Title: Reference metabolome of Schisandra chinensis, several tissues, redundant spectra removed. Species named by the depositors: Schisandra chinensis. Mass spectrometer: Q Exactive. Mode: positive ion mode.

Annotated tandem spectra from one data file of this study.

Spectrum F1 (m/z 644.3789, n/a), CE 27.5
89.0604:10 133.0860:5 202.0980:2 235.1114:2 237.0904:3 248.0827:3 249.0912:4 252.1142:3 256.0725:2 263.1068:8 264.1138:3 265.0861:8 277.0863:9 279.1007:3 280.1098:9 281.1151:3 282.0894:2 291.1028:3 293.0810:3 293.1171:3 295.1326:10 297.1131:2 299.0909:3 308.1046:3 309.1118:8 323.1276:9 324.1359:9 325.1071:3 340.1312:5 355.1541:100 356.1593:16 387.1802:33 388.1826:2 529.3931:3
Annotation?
No annotation.

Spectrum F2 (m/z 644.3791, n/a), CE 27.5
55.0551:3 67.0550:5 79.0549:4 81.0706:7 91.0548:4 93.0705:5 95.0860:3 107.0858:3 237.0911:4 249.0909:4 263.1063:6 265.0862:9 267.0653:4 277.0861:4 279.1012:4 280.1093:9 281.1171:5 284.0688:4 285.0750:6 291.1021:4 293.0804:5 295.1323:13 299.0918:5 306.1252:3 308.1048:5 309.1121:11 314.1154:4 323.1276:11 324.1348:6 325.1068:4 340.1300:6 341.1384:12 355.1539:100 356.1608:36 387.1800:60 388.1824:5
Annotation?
Unassigned.

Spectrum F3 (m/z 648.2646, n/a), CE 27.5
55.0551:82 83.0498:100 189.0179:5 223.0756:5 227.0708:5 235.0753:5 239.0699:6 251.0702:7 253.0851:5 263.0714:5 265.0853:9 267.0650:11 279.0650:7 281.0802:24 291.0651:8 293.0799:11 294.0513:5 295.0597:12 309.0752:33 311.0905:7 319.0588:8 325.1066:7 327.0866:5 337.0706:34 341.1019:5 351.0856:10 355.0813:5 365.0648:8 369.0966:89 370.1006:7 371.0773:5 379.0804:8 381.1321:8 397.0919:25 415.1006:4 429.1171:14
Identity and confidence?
No confident match or formula.

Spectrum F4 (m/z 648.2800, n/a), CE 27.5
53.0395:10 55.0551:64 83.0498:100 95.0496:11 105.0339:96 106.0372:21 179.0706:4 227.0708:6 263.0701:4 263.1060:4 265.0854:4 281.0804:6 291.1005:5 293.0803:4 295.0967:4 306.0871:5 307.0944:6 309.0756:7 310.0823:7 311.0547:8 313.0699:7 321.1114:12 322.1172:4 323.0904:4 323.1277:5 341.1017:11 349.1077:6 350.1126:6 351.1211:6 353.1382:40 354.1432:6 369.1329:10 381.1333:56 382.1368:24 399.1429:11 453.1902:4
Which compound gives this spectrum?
Not annotated.

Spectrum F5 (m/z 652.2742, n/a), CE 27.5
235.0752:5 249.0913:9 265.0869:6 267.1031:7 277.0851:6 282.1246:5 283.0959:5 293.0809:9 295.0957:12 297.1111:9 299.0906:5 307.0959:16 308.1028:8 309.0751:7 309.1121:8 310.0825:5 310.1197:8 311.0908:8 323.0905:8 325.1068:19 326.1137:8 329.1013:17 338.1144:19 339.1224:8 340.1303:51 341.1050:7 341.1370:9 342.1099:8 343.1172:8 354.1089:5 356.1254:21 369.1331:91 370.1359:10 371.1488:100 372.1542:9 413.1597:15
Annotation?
No annotation.

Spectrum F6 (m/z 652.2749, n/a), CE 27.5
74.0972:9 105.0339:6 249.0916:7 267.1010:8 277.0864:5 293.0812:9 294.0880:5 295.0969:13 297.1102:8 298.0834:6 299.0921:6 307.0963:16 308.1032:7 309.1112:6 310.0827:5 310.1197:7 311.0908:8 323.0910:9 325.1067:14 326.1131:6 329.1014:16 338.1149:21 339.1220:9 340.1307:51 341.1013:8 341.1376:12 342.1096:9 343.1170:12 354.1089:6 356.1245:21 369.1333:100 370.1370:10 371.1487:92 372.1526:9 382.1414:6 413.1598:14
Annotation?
No confident match or formula.

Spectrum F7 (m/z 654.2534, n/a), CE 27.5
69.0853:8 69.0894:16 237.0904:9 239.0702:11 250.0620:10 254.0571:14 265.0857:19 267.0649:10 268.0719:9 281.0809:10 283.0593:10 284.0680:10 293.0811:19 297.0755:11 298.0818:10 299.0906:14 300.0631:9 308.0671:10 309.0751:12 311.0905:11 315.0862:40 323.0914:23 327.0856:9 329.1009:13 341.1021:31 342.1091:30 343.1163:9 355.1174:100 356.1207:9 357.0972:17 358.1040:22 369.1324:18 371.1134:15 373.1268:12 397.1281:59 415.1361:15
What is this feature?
No annotation.

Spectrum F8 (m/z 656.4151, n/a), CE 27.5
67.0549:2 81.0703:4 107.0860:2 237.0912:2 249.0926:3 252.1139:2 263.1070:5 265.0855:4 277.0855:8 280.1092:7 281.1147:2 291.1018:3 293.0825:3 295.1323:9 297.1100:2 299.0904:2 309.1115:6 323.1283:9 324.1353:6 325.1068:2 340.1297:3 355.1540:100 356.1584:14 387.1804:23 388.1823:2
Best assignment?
Not annotated.
